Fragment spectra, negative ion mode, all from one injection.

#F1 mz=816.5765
strong (>30%): 279.2330 [C18H31O2-] 756.5552 [C42H79NO8P- (C2H4O2 lost)]
medium (5-30%): 84.0642 269.2488 [C17H33O2-] 494.3250 [C24H49NO7P-]
Identity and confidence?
PC 17:0_18:2, C43H82NO8P, [M+HCOO]-; phosphatidylcholine by its class-specific fragments. Elutes at 15.1 min. Energy setting: 21.5.

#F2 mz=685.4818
strong (>30%): 152.9948 269.2487 [C17H33O2-] 279.2330 [C18H31O2-] 405.2412 [C20H38O6P-] 423.2520 [C20H40O7P-] 685.4818 [precursor]
medium (5-30%): 78.9576 415.2262 [C21H36O6P-]
weak (<5%): 96.9681 255.2330 391.2270 433.2349 [C21H38O7P-]
Annotation?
Level 3: PA 17:0_18:2 | C38H71O8P | [M-H]-. Double-bond positions are not determined. Elutes at 15.2 min. Energy setting: 21.5.

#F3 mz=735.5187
strong (>30%): 255.2331 [C16H31O2-] 269.2488 [C17H33O2-] 735.5188 [precursor]
weak (<5%): 71.0632 152.9949 [C3H6O5P-] 171.0059 255.2051 255.2610 391.2269 [C26H31O3-] 405.2392 465.2608 479.2802 483.2746 497.2867
Identity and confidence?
Head-group and chain ions give phosphatidylglycerol (or its isomer BMP): PG 16:0_17:0, C39H77O10P, [M-H]-. The spectrum gives chain length, not branching or attachment site. Elutes at 15.3 min. Energy setting: 21.5.

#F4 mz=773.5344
strong (>30%): 279.2330 [C18H31O2-] 773.5336 [precursor]
medium (5-30%): 85.9507 283.2643 [C18H35O2-]
weak (<5%): 85.9460 99.0620 140.0263 152.9952 [C3H6O5P-] 419.2578 493.2964 511.3064
What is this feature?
Fragments are those of a phosphatidylglycerol (or its isomer BMP). Mass fits PG 18:0_18:2, C42H79O10P, as [M-H]-. Elutes at 15.3 min. Energy setting: 21.5.

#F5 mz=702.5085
strong (>30%): 255.2326 [C16H31O2-] 267.2330 [C17H31O2-] 269.2491 [C17H33O2-] 702.5065 [precursor]
medium (5-30%): 78.0585 143.1267 253.2171 [C16H29O2-] 452.2776 [C21H43NO7P-] 457.9256
weak (<5%): 62.0205
What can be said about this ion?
Ion C38H73NO8P-, likely [M-H]- of C38H74NO8P; structure open. Class: Glycerophospholipids. Estimated probability 1.00. Elutes at 15.3 min. Energy setting: 21.5.

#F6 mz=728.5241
strong (>30%): 269.2487 [C17H33O2-] 279.2330 [C18H31O2-] 728.5240 [precursor]
medium (5-30%): 466.2937 [C22H45NO7P-]
weak (<5%): 80.9495 293.2487
What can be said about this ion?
Lipid: PE 17:0_18:2 (C40H76NO8P, [M-H]-). Elutes at 15.4 min. Energy setting: 21.5.

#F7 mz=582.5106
strong (>30%): 70.0450 536.5050 [C34H66NO3- (CH2O2 lost)]
medium (5-30%): 144.9225 162.1575 305.2325 [C16H33O5-] 401.8010
Best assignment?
Ion formula C35H68NO5-; adduct and structure open. Class: Sphingolipids. Estimated probability 1.00. Elutes at 15.4 min. Energy setting: 21.5.

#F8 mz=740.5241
strong (>30%): 277.2173 [C18H29O2-] 283.2643 [C18H35O2-] 740.5239 [precursor]
medium (5-30%): 480.3093 [C23H47NO7P-]
weak (<5%): 140.0105
Which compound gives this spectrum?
Lipid: PE 18:0_18:3 (C41H76NO8P, [M-H]-). Elutes at 15.5 min. Energy setting: 21.5.

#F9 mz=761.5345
strong (>30%): 761.5341 [precursor]
medium (5-30%): 152.9951 [C3H6O5P-] 255.2332 [C16H31O2-] 269.2487 [C17H33O2-] 281.2489 [C18H33O2-] 295.2641 [C19H35O2-]
weak (<5%): 55.9057 115.8756 219.1357 241.2453 276.8902 391.2263 [C19H36O6P-] 405.2404 [C20H38O6P-] 479.2763 497.2880 [C23H46O9P-]
Annotation?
PG 35:1, C41H79O10P, [M-H]-; phosphatidylglycerol (or its isomer BMP) by its class-specific fragments. Sum composition; the individual chains are not resolved. Elutes at 15.5 min. Energy setting: 21.5.

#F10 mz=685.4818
strong (>30%): 152.9947 269.2488 [C17H33O2-] 279.2327 [C18H31O2-] 405.2410 [C20H38O6P-] 423.2515 [C20H40O7P-] 685.4813 [precursor]
medium (5-30%): 78.9575 391.2247 [C19H36O6P-] 415.2241
weak (<5%): 96.9683 255.2325 [C16H31O2-] 322.7134 405.1858 414.8264 433.2344 487.7102 546.3745 620.1139
Which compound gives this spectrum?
Head-group and chain ions give phosphatidic acid: PA 17:0_18:2, C38H71O8P, [M-H]-. Double-bond positions are not determined. Elutes at 15.6 min. Energy setting: 21.5.

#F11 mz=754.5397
strong (>30%): 279.2331 [C18H31O2-] 295.2643 [C19H35O2-] 754.5399 [precursor]
medium (5-30%): 492.3095 [C24H47NO7P-]
weak (<5%): 279.2010 476.2786
Best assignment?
phosphatidylethanolamine; PE 18:2_19:1; C42H78NO8P; [M-H]-. Elutes at 15.6 min. Energy setting: 21.5.

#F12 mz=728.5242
strong (>30%): 279.2330 [C18H31O2-] 728.5244 [precursor]
medium (5-30%): 269.2486 [C17H33O2-] 466.2939 [C22H45NO7P-]
weak (<5%): 80.9494
What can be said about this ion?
phosphatidylethanolamine; PE 17:0_18:2; C40H76NO8P; [M-H]-. Elutes at 15.7 min. Energy setting: 21.5.

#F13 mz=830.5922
strong (>30%): 281.2487 [C18H33O2-] 770.5709 [C43H81NO8P- (C2H4O2 lost)]
medium (5-30%): 506.3256 [C25H49NO7P-]
Identity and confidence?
Fragments are those of a phosphatidylcholine. Mass fits PC 18:1_18:1, C44H84NO8P, as [M+HCOO]-. Double-bond positions are not determined. Elutes at 15.8 min. Energy setting: 21.5.

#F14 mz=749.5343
strong (>30%): 269.2487 [C17H33O2-] 749.5344 [precursor]
medium (5-30%): 405.2415 [C20H38O6P-]
weak (<5%): 52.9882 152.9952 [C3H6O5P-] 160.9248 211.9695 305.2926 307.1602 446.9649 479.2803 497.2877 [C23H46O9P-] 607.4677
Which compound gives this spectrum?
phosphatidylglycerol (or its isomer BMP); PG 17:0_17:0; C40H79O10P; [M-H]-. Elutes at 15.9 min. Energy setting: 21.5.

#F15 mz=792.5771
strong (>30%): 269.2487 [C17H33O2-] 732.5555 [C40H79NO8P- (C2H4O2 lost)]
medium (5-30%): 255.2327 [C16H31O2-]
weak (<5%): 480.3089 [C23H47NO7P-]
Best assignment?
[M+HCOO]- of PC 16:0_17:0, C41H82NO8P (rule-based lipid annotation). Elutes at 16.1 min. Energy setting: 21.5.

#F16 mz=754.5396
strong (>30%): 279.2330 [C18H31O2-] 295.2643 [C19H35O2-] 754.5389 [precursor]
medium (5-30%): 277.2173 [C18H29O2-] 297.2804 [C19H37O2-]
weak (<5%): 140.0105 279.2012 492.3089 [C24H47NO7P-]
What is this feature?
Head-group and chain ions give phosphatidylethanolamine: PE 18:2_19:1, C42H78NO8P, [M-H]-. Elutes at 16.1 min. Energy setting: 21.5.

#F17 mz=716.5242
strong (>30%): 255.2329 [C16H31O2-] 281.2487 [C18H33O2-] 716.5239 [precursor]
medium (5-30%): 452.2783 [C21H43NO7P-]
Best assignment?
Level 3: PE 16:0_18:1 | C39H76NO8P | [M-H]-. Elutes at 16.2 min. Energy setting: 21.5.

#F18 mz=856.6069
strong (>30%): 279.2331 [C18H31O2-] 309.2800 [C20H37O2-] 796.5866 [C45H83NO8P- (C2H4O2 lost)]
medium (5-30%): 70.9609 281.2480 [C18H33O2-] 307.2652 [C20H35O2-]
weak (<5%): 70.9576 136.0702 241.9553 488.8949 504.3062 534.3526 665.9303
What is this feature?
Lipid: PC 18:2_20:1 (C46H86NO8P, [M+HCOO]-). Double-bond positions are not determined. Elutes at 16.2 min. Energy setting: 21.5.

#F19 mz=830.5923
strong (>30%): 279.2331 [C18H31O2-] 770.5708 [C43H81NO8P- (C2H4O2 lost)]
medium (5-30%): 283.2643 [C18H35O2-] 508.3410 [C25H51NO7P-]
Identity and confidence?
Level 3: PC 18:0_18:2 | C44H84NO8P | [M+HCOO]-. Elutes at 16.3 min. Energy setting: 21.5.

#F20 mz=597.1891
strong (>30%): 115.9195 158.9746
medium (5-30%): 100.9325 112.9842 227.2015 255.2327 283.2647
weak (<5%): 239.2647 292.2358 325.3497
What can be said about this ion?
Not annotated. Elutes at 16.6 min. Energy setting: 21.5.

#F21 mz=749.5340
strong (>30%): 255.2329 [C16H31O2-] 749.5341 [precursor]
medium (5-30%): 152.9949 [C3H6O5P-] 283.2641 [C18H35O2-]
weak (<5%): 72.9072 112.9843 118.1332 158.9747 160.8916 219.2673 295.2685 419.2583 493.2967 511.3043 [C24H48O9P-] 518.6792 622.9819
Which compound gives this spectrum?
Lipid: PG 16:0_18:0 (C40H79O10P, [M-H]-). Elutes at 16.6 min. Energy setting: 21.5.

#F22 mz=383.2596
strong (>30%): 383.2595 [precursor]
weak (<5%): 86.9065 163.1127 [C11H15O-] 257.0993 337.2175 [C23H29O2- (C2H6O lost)]
What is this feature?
Ion formula C25H35O3-; adduct and structure open. Estimated probability 0.93. Elutes at 16.6 min. Energy setting: 21.5.
Chance of each structure for C25H36O3 [M-H]-: CCOC(c1cc(C)cc(C(C)(C)C)c1O)c1cc(C)cc(C(C)(C)C)c1O: 0.14; not listed: 0.86

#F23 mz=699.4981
strong (>30%): 152.9948 [C3H6O5P-] 279.2337 [C18H31O2-] 283.2643 [C18H35O2-] 419.2571 [C21H40O6P-] 437.2675 [C21H42O7P-] 699.4970 [precursor]
medium (5-30%): 78.9576 281.2488 [C18H33O2-] 415.2254 [C21H36O6P-] 417.2433 433.2371 [C21H38O7P-] 435.2503
weak (<5%): 52.9138 52.9346 61.0422 96.9676 344.6872 535.3939
Annotation?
Lipid: PA 36:2 (C39H73O8P, [M-H]-). Elutes at 16.6 min. Energy setting: 21.5.

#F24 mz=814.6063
strong (>30%): 768.6002 [C44H82NO9- (CH2O2 lost)]
medium (5-30%): 59.0122 71.0122 89.0230 101.0231 113.0229 119.0338 179.0554 [C6H11O6-] 588.5365 [C38H70NO3-] 606.5447
weak (<5%): 131.0337 161.0452 170.0485 279.2346 302.1147 313.8778 328.7069 428.6998
Annotation?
Ion formula C45H84NO11-; adduct and structure open. Class: Sphingolipids. Estimated probability 1.00. Elutes at 16.7 min. Energy setting: 21.5.

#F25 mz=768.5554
strong (>30%): 279.2331 [C18H31O2-] 309.2799 [C20H37O2-] 768.5550 [precursor]
medium (5-30%): 506.3265 [C25H49NO7P-]
weak (<5%): 279.2013 279.2653 281.2489 [C18H33O2-] 309.2441
Which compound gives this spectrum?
phosphatidylethanolamine; PE 18:2_20:1; C43H80NO8P; [M-H]-. Double-bond positions are not determined. Elutes at 16.8 min. Energy setting: 21.5.

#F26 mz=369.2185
strong (>30%): 233.1655 [C14H21N2O-] 295.1821 [C19H23N2O- (C3H6O2 lost)]
medium (5-30%): 196.1473
What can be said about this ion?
Ion formula C22H29N2O3-; adduct and structure open. Estimated probability 0.94. Elutes at 16.9 min. Energy setting: 21.5.

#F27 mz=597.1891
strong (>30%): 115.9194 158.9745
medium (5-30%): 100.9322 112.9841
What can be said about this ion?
Unknown. Elutes at 17.0 min. Energy setting: 21.5.

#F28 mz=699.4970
strong (>30%): 152.9946 279.2339 283.2641 [C18H35O2-] 419.2573 [C21H40O6P-] 437.2672 [C21H42O7P-] 699.4964 [precursor]
medium (5-30%): 67.9265 71.0606 78.9576 120.0469 137.9128 234.0816 281.2476 [C18H33O2-] 415.2278 417.2422 [C21H38O6P-] 503.2807 537.7565
Which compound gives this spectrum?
PA 18:0_18:2, C39H73O8P, [M-H]-; phosphatidic acid by its class-specific fragments. Elutes at 17.1 min. Energy setting: 21.5.

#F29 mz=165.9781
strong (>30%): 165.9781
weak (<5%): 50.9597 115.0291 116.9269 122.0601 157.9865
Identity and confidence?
Not annotated. Elutes at 17.1 min. Energy setting: 21.5.

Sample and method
Sample origin: Solanum lycopersicum
Instrument: Thermo Q Exactive Plus Orbitrap
Study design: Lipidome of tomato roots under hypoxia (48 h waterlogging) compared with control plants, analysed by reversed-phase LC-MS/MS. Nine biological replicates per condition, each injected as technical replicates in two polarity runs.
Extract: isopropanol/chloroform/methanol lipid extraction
Method: C30 reversed phase, negative mode
Material: roots
Strain: Moneymaker
Treatment: hypoxia (48 h waterlogging)
Data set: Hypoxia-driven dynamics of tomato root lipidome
